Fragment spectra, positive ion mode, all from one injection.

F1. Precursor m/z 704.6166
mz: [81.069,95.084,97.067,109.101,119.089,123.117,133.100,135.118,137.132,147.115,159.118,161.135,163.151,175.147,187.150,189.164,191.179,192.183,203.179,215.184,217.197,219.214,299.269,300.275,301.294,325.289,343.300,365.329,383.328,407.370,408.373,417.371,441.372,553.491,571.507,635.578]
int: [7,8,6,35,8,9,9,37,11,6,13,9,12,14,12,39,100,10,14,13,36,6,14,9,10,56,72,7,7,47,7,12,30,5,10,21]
ion: ["C6H9+","C7H11+",null,"C8H13+",null,"C9H15+",null,"C10H15+","C10H17+","C11H15+","C12H15+",null,null,"C13H19+","C14H19+","C14H21+","C14H23+",null,"C15H23+",null,"C16H25+",null,"C22H35+",null,null,"C24H37+","C24H39O+",null,"C27H43O+",null,null,"C28H49O2+",null,null,"C38H67O3+",null]
Composition C44H82NO5+; not identified further. Retention time: 1198 s.

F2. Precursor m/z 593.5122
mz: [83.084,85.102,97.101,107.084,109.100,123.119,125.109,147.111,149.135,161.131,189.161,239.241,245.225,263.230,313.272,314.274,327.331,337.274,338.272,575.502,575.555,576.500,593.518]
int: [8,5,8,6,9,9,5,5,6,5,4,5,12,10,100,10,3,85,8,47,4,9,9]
ion: ["C6H11+","C6H13+","C7H13+","C8H11+","C8H13+",null,null,null,null,"C12H17+",null,null,"C18H29+",null,"C19H37O3+",null,null,"C21H37O3+",null,"C37H67O4+ loss of H2O",null,null,"C37H69O5+ (precursor)"]
Likely formula C37H68O5 ([M+H]+, ion C37H69O5+). Retention time: 1183 s.

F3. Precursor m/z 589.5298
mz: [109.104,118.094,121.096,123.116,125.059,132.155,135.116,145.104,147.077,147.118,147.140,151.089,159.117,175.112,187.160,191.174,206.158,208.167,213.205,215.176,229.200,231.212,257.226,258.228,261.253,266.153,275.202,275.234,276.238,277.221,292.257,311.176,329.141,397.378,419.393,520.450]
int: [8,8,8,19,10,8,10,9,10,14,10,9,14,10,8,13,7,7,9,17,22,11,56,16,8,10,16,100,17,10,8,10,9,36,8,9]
ion: [null,null,null,"C9H15+","C7H9O2+",null,"C10H15+",null,"C5H11N2O3+","C11H15+","C8H19O2+",null,"C12H15+","C12H15O+",null,"C9H23N2O2+",null,"C13H22NO+",null,"C11H23N2O2+",null,"C17H27+","C19H29+",null,"C14H33N2O2+",null,"C18H27O2+",null,null,null,null,null,null,null,null,null]
Composition C37H69N2O3+; not identified further. This ion alone may not settle the call. Retention time: 1194 s.

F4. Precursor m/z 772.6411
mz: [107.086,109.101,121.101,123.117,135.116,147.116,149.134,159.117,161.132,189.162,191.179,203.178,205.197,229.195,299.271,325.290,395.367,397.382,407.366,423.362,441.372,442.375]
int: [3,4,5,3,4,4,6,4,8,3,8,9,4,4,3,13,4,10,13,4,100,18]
Unknown. Retention time: 1175 s.

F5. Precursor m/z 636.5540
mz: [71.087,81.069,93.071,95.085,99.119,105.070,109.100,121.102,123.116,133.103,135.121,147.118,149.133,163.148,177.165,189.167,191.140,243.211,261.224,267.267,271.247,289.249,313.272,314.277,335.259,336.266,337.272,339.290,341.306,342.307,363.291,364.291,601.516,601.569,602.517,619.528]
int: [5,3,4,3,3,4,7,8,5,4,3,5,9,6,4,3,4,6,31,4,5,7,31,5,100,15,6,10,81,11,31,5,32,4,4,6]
ion: ["C5H11+",null,"C7H9+",null,null,"C8H9+","C8H13+",null,"C9H15+",null,null,"C11H15+","C11H17+","C12H19+","C13H21+",null,null,"C18H27+","C18H29O+",null,null,"C20H33O+","C19H37O3+",null,"C21H35O3+","C24H34N+",null,"C21H39O3+","C21H41O3+",null,"C23H39O3+",null,"C39H69O4+ loss of H2O + NH3",null,null,"C39H71O5+ loss of NH3"]
diacylglycerol; DG 36:3; C39H70O5; [M+NH4]+. Retention time: 1198 s.

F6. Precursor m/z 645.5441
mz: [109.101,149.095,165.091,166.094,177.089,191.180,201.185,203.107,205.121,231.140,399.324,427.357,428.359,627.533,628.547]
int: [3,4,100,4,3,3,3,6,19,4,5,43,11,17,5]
ion: [null,null,"C10H13O2+",null,null,null,null,"C13H15O2+","C13H17O2+","C15H19O2+","C27H43O2+","C29H47O2+",null,"C41H71O4+ loss of H2O",null]
Likely formula C41H72O5 ([M+H]+, ion C41H73O5+). Retention time: 1195 s.

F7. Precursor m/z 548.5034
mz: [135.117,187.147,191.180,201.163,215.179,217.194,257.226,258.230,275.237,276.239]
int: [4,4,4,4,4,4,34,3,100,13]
ion: ["C10H15+","C14H19+",null,"C15H21+","C16H23+","C16H25+","C19H29+",null,"C19H31O+",null]
Likely formula C35H62O3 ([M+NH4]+, ion C35H66NO3+). Retention time: 1192 s.

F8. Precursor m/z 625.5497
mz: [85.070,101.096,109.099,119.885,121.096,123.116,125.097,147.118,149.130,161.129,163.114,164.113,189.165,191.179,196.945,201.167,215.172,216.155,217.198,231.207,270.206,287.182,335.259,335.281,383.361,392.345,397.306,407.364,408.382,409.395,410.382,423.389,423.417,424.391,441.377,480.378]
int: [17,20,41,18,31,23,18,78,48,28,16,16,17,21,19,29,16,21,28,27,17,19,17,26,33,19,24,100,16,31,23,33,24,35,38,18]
ion: [null,"C6H13O+","C8H13+",null,null,"C9H15+","C8H13O+","C11H15+","C11H17+","C7H17N2O2+",null,null,"C14H21+","C14H23+",null,null,null,null,null,"C12H27N2O2+","C15H28NO3+",null,"C21H35O3+",null,"C23H47N2O2+",null,"C22H41N2O4+","C25H47N2O2+","C26H50NO2+",null,null,"C26H51N2O2+","C28H55O2+",null,null,null]
Composition C37H73N2O5+; not identified further. This ion alone may not settle the call. Retention time: 1189 s.

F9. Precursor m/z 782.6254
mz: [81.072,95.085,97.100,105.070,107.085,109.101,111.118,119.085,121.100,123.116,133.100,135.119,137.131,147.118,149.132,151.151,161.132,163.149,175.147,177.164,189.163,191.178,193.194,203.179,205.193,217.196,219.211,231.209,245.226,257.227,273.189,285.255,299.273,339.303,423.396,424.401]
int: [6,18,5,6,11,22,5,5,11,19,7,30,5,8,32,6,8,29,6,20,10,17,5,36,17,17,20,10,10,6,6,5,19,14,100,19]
ion: [null,"C7H11+","C7H13+","C8H9+","C8H11+","C8H13+","C8H15+","C9H11+",null,"C9H15+",null,null,"C10H17+","C11H15+","C11H17+",null,"C12H17+","C12H19+","C13H19+","C13H21+","C14H21+","C14H23+","C14H25+","C15H23+","C15H25+","C16H25+","C16H27+","C17H27+","C18H29+","C19H29+",null,"C21H33+","C22H35+","C25H39+","C31H51+",null]
Likely formula C49H80O6 ([M+NH4]+, ion C49H84NO6+). Retention time: 1181 s.

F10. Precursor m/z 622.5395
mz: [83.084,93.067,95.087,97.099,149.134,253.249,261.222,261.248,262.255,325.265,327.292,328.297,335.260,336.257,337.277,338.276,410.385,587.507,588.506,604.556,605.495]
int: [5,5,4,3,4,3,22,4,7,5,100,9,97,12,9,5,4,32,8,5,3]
ion: ["C6H11+",null,null,null,null,null,"C18H29O+",null,"C18H32N+",null,null,null,null,null,null,null,null,"C38H67O4+ loss of H2O + NH3",null,null,null]
Composition C38H72NO5+; not identified further. Retention time: 1167 s.

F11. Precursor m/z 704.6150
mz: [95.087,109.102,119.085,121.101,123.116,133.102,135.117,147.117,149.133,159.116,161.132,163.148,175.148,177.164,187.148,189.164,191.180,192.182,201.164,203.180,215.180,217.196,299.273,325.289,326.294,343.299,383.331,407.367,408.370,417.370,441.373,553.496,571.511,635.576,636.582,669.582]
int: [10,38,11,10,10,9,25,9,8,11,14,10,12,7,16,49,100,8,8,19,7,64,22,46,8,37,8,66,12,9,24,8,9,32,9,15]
ion: ["C7H11+","C8H13+","C9H11+",null,"C9H15+",null,"C10H15+","C11H15+","C11H17+","C12H15+","C12H17+","C12H19+","C13H19+","C13H21+","C14H19+","C14H21+","C14H23+",null,"C15H21+","C15H23+","C16H23+","C16H25+","C22H35+","C24H37+",null,"C24H39O+","C27H43O+",null,null,"C28H49O2+",null,null,"C38H67O3+",null,null,"C44H77O4+ loss of H2O + NH3"]
Likely formula C44H78O5 ([M+NH4]+, ion C44H82NO5+). Retention time: 1177 s.

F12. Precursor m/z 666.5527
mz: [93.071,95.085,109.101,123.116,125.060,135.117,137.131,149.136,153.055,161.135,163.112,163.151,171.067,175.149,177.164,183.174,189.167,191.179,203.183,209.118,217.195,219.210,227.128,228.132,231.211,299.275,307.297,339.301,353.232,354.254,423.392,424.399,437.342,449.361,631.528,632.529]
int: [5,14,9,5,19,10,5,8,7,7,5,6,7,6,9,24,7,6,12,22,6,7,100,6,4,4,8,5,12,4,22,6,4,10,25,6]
ion: [null,"C7H11+","C8H13+","C9H15+",null,null,"C10H17+",null,"C6H6FN4+",null,"C11H15O+","C9H20FO+",null,null,null,"C12H23O+","C11H25S+",null,"C12H27S+","C10H14FN4+",null,null,null,null,null,null,"C21H39O+","C25H39+",null,null,null,null,null,null,"C38H71N4OS+ loss of H2FN",null]
Formula only (level 4): C38H72FN5OS, [M+H]+. Retention time: 1196 s.

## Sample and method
Organism or sample type: Euphorbia cyparissias
Mass spectrometer: Maxis II q-TOF
Preparation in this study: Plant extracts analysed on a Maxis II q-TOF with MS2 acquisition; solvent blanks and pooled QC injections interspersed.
Study: Various plant parts
Keywords: Euphorbia, LC-MS
